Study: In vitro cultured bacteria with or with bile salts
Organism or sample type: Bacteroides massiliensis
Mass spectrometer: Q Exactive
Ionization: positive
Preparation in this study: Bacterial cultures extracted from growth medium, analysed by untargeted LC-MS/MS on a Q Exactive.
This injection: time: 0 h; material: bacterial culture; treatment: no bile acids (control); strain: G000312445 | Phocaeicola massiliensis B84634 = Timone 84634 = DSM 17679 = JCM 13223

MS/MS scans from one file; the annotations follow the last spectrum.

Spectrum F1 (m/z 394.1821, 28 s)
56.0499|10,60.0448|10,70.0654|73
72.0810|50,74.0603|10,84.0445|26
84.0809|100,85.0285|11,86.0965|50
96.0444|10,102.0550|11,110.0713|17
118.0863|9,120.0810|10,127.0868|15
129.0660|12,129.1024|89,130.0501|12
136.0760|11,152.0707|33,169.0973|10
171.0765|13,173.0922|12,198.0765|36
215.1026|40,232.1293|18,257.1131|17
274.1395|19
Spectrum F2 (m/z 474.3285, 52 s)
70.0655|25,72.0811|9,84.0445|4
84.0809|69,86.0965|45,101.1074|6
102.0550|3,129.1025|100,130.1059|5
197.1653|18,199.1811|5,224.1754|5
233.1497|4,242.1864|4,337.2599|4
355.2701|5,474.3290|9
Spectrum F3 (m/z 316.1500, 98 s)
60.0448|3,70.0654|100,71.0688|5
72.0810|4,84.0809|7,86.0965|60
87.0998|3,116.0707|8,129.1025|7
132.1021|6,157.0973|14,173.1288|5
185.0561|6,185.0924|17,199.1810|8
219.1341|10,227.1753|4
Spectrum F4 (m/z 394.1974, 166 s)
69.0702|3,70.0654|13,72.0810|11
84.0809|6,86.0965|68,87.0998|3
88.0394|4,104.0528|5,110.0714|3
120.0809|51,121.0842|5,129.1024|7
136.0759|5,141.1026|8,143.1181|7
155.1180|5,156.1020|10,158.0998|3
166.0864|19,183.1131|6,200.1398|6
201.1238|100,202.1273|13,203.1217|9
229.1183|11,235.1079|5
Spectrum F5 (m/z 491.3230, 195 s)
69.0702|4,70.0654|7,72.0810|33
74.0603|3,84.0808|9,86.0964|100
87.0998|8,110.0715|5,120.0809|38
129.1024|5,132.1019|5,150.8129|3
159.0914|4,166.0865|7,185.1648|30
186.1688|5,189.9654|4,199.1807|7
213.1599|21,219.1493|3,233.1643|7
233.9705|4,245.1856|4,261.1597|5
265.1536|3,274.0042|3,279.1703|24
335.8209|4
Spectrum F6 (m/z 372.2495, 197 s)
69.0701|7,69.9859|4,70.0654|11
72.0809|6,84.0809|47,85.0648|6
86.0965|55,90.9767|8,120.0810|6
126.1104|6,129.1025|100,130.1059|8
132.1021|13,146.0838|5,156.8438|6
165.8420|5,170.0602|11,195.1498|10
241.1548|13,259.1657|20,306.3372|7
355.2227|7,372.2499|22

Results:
F1 (394.1821): The ion is C15H28N3O9+. Another ion of the same compound would help confirm this.
Annotated peaks: 56.0499 C3H6N+; 60.0448 C2H6NO+; 70.0654 C4H8N+; 72.0810 C4H10N+; 74.0603 C3H8NO+; 84.0445 C4H6NO+; 84.0809 C5H10N+; 85.0285 C4H5O2+; 86.0965 C5H12N+; 96.0444 C5H6NO+; 102.0550 C4H8NO2+; 110.0713 C5H8N3+; 118.0863 C5H12NO2+; 120.0810 C8H10N+; 127.0868 C6H11N2O+; 129.0660 C5H9N2O2+; 129.1024 C6H13N2O+; 130.0501 C5H8NO3+; 136.0760 C8H10NO+; 152.0707 C8H10NO2+; 169.0973 C8H13N2O2+; 171.0765 C7H11N2O3+; 173.0922 C7H13N2O3+; 198.0765 C9H12NO4+ (C6H16N2O5 lost); 215.1026 C9H15N2O4+ (C6H13NO5 lost); 232.1293 C9H18N3O4+ (C6H10O5 lost); 257.1131 C11H17N2O5+ (C4H11NO4 lost); 274.1395 C11H20N3O5+ (C4H8O4 lost)
F2 (474.3285): Likely formula C22H43N5O6 ([M+H]+, ion C22H44N5O6+).
Annotated peaks: 70.0655 C4H8N+; 72.0811 C4H10N+; 84.0445 C4H6NO+; 84.0809 C5H10N+; 86.0965 C5H12N+; 101.1074 C5H13N2+; 129.1025 C6H13N2O+; 197.1653 C11H21N2O+; 199.1811 C11H23N2O+; 224.1754 C12H22N3O+; 242.1864 C12H24N3O2+; 355.2701 C18H35N4O3+ (C4H9NO3 lost); 474.3290 precursor
F3 (316.1500): Likely formula C13H21N3O6 ([M+H]+, ion C13H22N3O6+).
Annotated peaks: 70.0654 C4H8N+; 72.0810 C4H10N+; 84.0809 C5H10N+; 86.0965 C5H12N+; 116.0707 C5H10NO2+; 129.1025 C6H13N2O+ (C7H9NO5 lost); 132.1021 C6H14NO2+ (C7H8N2O4 lost); 157.0973 C7H13N2O2+ (C6H9NO4 lost); 173.1288 C8H17N2O2+ (C5H5NO4 lost); 185.0561 C7H9N2O4+ (C6H13NO2 lost); 185.0924 C8H13N2O3+ (C5H9NO3 lost); 219.1341 C9H19N2O4+ (C4H3NO2 lost)
F4 (394.1974): Likely formula C19H27N3O6 ([M+H]+, ion C19H28N3O6+). Class: Polypeptides. (p = 0.96).
Possible structures for C19H27N3O6 [M+H]+ (probability): Asp-Ile-Phe, CCC(C)C(NC(=O)C(N)CC(=O)O)C(=O)NC(Cc1ccccc1)C(=O)O (52%); Asp-Leu-Phe, CC(C)CC(NC(=O)C(N)CC(=O)O)C(=O)NC(Cc1ccccc1)C(=O)O (7%); not listed (41%)
Annotated peaks: 70.0654 C4H8N+; 72.0810 C4H10N+; 84.0809 C5H10N+; 86.0965 C5H12N+; 88.0394 C3H6NO2+; 120.0809 C8H10N+; 129.1024 C6H13N2O+; 136.0759 C8H10NO+; 141.1026 C7H13N2O+; 143.1181 C7H15N2O+; 155.1180 C8H15N2O+; 156.1020 C8H14NO2+; 166.0864 C9H12NO2+; 183.1131 C9H15N2O2+; 200.1398 C9H18N3O2+ (C10H10O4 lost); 201.1238 C9H17N2O3+ (C10H11NO3 lost); 229.1183 C10H17N2O4+ (C9H11NO2 lost); 235.1079 C12H15N2O3+ (C7H13NO3 lost)
F5 (491.3230): Likely formula C26H42N4O5 ([M+H]+, ion C26H43N4O5+). Class: Polypeptides.
Annotated peaks: 70.0654 C4H8N+; 72.0810 C4H10N+; 84.0808 C5H10N+; 86.0964 C5H12N+; 110.0715 C5H8N3+; 120.0809 C8H10N+; 129.1024 C6H13N2O+; 132.1019 C6H14NO2+; 159.0914 C10H11N2+; 166.0865 C9H12NO2+; 185.1648 C10H21N2O+; 199.1807 C11H23N2O+; 213.1599 C11H21N2O2+; 233.1643 C14H21N2O+; 261.1597 C15H21N2O2+; 279.1703 C15H23N2O3+
F6 (372.2495): Likely formula C18H33N3O5 ([M+H]+, ion C18H34N3O5+). Class: Carboxylic acids and derivatives.
Annotated peaks: 69.0701 C5H9+; 70.0654 C4H8N+; 72.0809 C4H10N+; 84.0809 C5H10N+; 85.0648 C5H9O+; 86.0965 C5H12N+; 120.0810 C8H10N+; 129.1025 C6H13N2O+; 132.1021 C6H14NO2+; 170.0602 C11H8NO+; 195.1498 C11H19N2O+ (C7H15NO4 lost); 241.1548 C12H21N2O3+ (C6H13NO2 lost); 259.1657 C12H23N2O4+ (C6H11NO lost); 355.2227 C18H31N2O5+ (NH3 lost); 372.2499 precursor
